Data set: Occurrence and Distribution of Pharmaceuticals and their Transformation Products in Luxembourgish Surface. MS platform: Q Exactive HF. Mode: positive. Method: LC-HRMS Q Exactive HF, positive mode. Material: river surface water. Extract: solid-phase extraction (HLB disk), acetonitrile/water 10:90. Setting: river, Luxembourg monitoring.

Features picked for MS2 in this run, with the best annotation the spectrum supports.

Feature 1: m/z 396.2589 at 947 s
'59.049' '62' C3H7O+, '85.065' '2', '103.076' '21' C5H11O2+, '115.076' '13' C6H11O2+, '117.091' '4', '131.070' '100' C6H11O3+
Call: C18H38NO8+; most likely C18H34O8 as [M+NH4]+. No structure assigned. Confidence 0.93.

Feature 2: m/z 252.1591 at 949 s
'206.154' '100' C13H20NO+, '234.149' '25' C14H20NO2+, '252.160' '38' C14H22NO3+ precursor
Call: C14H22NO3+; most likely C14H21NO3 as [M+H]+. No structure assigned. Confidence 0.90.

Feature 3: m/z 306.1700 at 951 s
'159.117' '2', '169.102' '3', '185.096' '3', '201.128' '5' C14H17O+, '211.112' '5' C15H15O+, '228.138' '7' C15H18NO+, '229.123' '34' C15H17O2+, '246.077' '4', '246.149' '100' C15H20NO2+, '260.165' '4', '264.160' '8' C15H22NO3+, '270.148' '5' C17H20NO2+, '288.163' '22', '306.171' '18' C17H24NO4+ precursor
Call: Composition C17H24NO4+; not identified further. Confidence 1.00.

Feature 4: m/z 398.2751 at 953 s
'57.034' '5' C3H5O+, '59.049' '100' C3H7O+, '73.029' '6' C3H5O2+, '89.060' '6' C4H9O2+, '99.081' '4', '103.076' '9' C5H11O2+, '109.101' '6' C8H13+, '115.076' '5' C6H11O2+, '117.091' '36' C6H13O2+, '131.071' '62' C6H11O3+, '175.133' '5' C9H19O3+, '253.079' '4', '380.151' '9', '380.190' '10'
Call: C18H40NO8+; most likely C18H36O8 as [M+NH4]+. No structure assigned. Confidence 0.94.

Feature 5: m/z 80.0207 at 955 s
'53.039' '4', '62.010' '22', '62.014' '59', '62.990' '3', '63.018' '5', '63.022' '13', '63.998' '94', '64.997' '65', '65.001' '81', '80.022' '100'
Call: No annotation.

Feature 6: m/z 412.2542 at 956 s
'59.049' '61' C3H7O+, '103.039' '2', '103.076' '20' C5H11O2+, '115.076' '4', '117.091' '8' C6H13O2+, '131.071' '100' C6H11O3+, '175.133' '2'
Call: C18H38NO9+; most likely C18H34O9 as [M+NH4]+. No structure assigned. Confidence 0.95.

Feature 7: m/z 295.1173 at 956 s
'91.054' '10' C7H7+, '95.086' '9' C7H11+, '107.049' '52' C7H7O+, '109.101' '9' C8H13+, '133.102' '9' C10H13+, '207.066' '100' C11H11O4+, '231.138' '13', '249.112' '24' C14H17O4+, '249.128' '23', '249.164' '14', '277.124' '27', '277.143' '10', '277.157' '12', '295.115' '15' C15H19O6+ precursor
Call: Composition C15H19O6+; not identified further. Confidence 0.97.

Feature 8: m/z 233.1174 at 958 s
'145.102' '25' C11H13+, '159.117' '27' C12H15+, '173.096' '26' C12H13O+, '173.133' '50', '187.112' '26' C13H15O+, '187.148' '37', '191.107' '16' C12H15O2+, '191.143' '17', '201.091' '32' C13H13O2+, '205.159' '15', '215.107' '23' C14H15O2+, '215.143' '36', '219.102' '61' C13H15O3+, '233.117' '100' C14H17O3+ precursor
Call: Composition C14H17O3+; not identified further. Confidence 0.99.

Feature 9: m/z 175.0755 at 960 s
'59.049' '2' C3H7O+, '81.070' '2', '91.054' '2' C7H7+, '105.070' '5' C8H9+, '119.086' '12' C9H11+, '129.070' '2' C10H9+, '131.086' '4' C10H11+, '133.065' '2' C9H9O+, '133.101' '12', '147.081' '4' C10H11O+, '147.117' '7', '157.101' '6', '161.010' '3', '175.076' '100' C11H11O2+ precursor
Call: Composition C11H11O2+; not identified further. Confidence 0.99.

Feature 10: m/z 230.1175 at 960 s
'91.054' '3', '157.101' '13' C12H13+, '185.096' '8' C13H13O+, '213.091' '100' C14H13O2+, '230.118' '27' C14H16NO2+ precursor
Call: Composition C14H16NO2+; not identified further. Confidence 0.99.

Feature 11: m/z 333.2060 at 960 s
'107.086' '26' C8H11+, '133.102' '24' C10H13+, '149.096' '27' C10H13O+, '255.175' '24' C18H23O+, '257.166' '51', '269.154' '33' C18H21O2+, '269.190' '40' C19H25O+, '273.148' '25' C17H21O3+, '287.164' '47' C18H23O3+, '287.201' '36' C19H27O2+, '297.185' '33' C20H25O2+, '315.159' '45', '315.196' '82' C20H27O3+, '333.206' '100' C20H29O4+ precursor
Call: Composition C20H29O4+; not identified further. Confidence 1.00.

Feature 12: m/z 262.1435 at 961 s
'70.040' '4', '160.076' '3', '165.091' '4', '174.092' '3', '177.091' '5' C11H13O2+, '185.096' '4', '199.112' '3', '202.123' '9' C13H16NO+, '216.138' '10' C14H18NO+, '226.123' '22' C15H16NO+, '227.107' '3', '234.149' '3', '244.133' '100' C15H18NO2+, '262.144' '68' C15H20NO3+ precursor
Call: C15H20NO3+; most likely C15H19NO3 as [M+H]+. No structure assigned. Confidence 0.83.

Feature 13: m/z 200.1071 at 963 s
'60.081' '2', '83.049' '1' C5H7O+, '130.065' '1' C9H8N+, '132.045' '3' C8H6NO+, '144.081' '1', '146.060' '2' C9H8NO+, '157.101' '1' C12H13+, '158.060' '23' C10H8NO+, '158.097' '1' C11H12N+, '158.105' '1', '172.076' '2' C11H10NO+, '172.112' '6' C12H14N+, '182.097' '6' C13H12N+, '200.107' '100' C13H14NO+ precursor
Call: Composition C13H14NO+; not identified further. Confidence 1.00.
Chance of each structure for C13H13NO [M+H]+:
0.17 3-(3'-Methyl-2'-butenylidene)-2-indolinone, CC(C)=CC=C1C(=O)Nc2ccccc21
0.14 2-(3-methylbut-2-enylidene)-1H-indol-3-one, CC(C)=CC=C1Nc2ccccc2C1=O
0.06 7,7-dimethyl-1H-pyrano[2,3-g]indole, CC1(C)C=Cc2c(ccc3cc[nH]c23)O1
0.63 other

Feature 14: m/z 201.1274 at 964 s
'121.065' '5' C8H9O+, '131.086' '3' C10H11+, '143.086' '3' C11H11+, '145.065' '3' C10H9O+, '145.101' '8' C11H13+, '159.064' '3', '159.081' '14' C11H11O+, '159.117' '8' C12H15+, '173.096' '8' C12H13O+, '173.133' '8' C13H17+, '183.117' '3' C14H15+, '186.104' '4' C13H14O+•, '189.128' '3', '201.128' '100' C14H17O+ precursor
Call: Composition C14H17O+; not identified further. Confidence 0.99.

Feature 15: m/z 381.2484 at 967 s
'57.034' '3', '59.049' '100' C3H7O+, '83.049' '4' C5H7O+, '85.065' '2', '103.076' '18' C5H11O2+, '117.091' '6' C6H13O2+, '131.070' '62' C6H11O3+
Call: C18H37O8+; most likely C18H36O8 as [M+H]+. No structure assigned. Likely class: Organooxygen compounds. Confidence 0.96.
Chance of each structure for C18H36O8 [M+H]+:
0.18 CC(O)COC(C)COC(C)COC(C)COC(C)COC(C)C(=O)O (in silico)
0.05 CC(O)COC(C)COC(C)COC(C)C(=O)OC(C)COC(C)CO
0.03 CC(O)COC(C)COC(C)COC(C)COC(C)COCCC(=O)O
0.74 other

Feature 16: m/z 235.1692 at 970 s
'107.086' '3' C8H11+, '119.086' '3' C9H11+, '133.101' '5' C10H13+, '147.117' '4' C11H15+, '161.096' '4' C11H13O+, '175.112' '5' C12H15O+, '175.148' '12' C13H19+, '177.128' '5' C12H17O+, '189.128' '5' C13H17O+, '189.164' '5' C14H21+, '193.159' '3' C13H21O+, '217.122' '3', '217.159' '9' C15H21O+, '235.169' '100' C15H23O2+ precursor
Call: Composition C15H23O2+; not identified further. Confidence 1.00.

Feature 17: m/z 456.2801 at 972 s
'57.034' '2', '59.049' '95' C3H7O+, '87.044' '3', '89.060' '4', '103.076' '18' C5H11O2+, '115.076' '5' C6H11O2+, '117.055' '81' C5H9O3+, '117.091' '8' C6H13O2+, '131.071' '100' C6H11O3+, '175.097' '3', '189.112' '2'
Call: C20H42NO10+; most likely C20H38O10 as [M+NH4]+. No structure assigned. Confidence 0.95.

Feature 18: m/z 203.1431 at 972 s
'119.086' '4' C9H11+, '133.065' '3' C9H9O+, '133.101' '4' C10H13+, '145.101' '4' C11H13+, '147.081' '3' C10H11O+, '147.117' '3' C11H15+, '157.101' '7' C12H13+, '159.117' '4' C12H15+, '161.096' '14' C11H13O+, '175.112' '18' C12H15O+, '175.148' '5' C13H19+, '185.096' '4', '185.133' '9' C14H17+, '203.143' '100' C14H19O+ precursor
Call: Composition C14H19O+; not identified further. Confidence 1.00.

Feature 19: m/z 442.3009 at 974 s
'57.034' '3', '59.049' '84' C3H7O+, '89.060' '3', '103.076' '6' C5H11O2+, '117.055' '100' C5H9O3+, '117.091' '14' C6H13O2+, '131.070' '16' C6H11O3+, '140.107' '4', '175.097' '4' C8H15O4+, '175.133' '2', '207.092' '4', '442.295' '10'
Call: C20H44NO9+; most likely C20H40O9 as [M+NH4]+. No structure assigned. Confidence 0.96.

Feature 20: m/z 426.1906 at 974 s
'59.049' '48' C3H7O+, '91.054' '39' C7H7+, '117.055' '35' C5H9O3+, '117.070' '13' C9H9+, '129.070' '44' C10H9+, '130.065' '11' C9H8N+, '132.045' '100' C8H6NO+, '134.060' '42' C8H8NO+, '146.060' '97' C9H8NO+, '149.060' '12' C9H9O2+, '158.060' '31' C10H8NO+, '234.128' '11' C17H16N+, '262.123' '60' C18H16NO+, '280.133' '10'
Call: Best ion formula, uncertain: C24H28NO6+. Confidence 0.67.
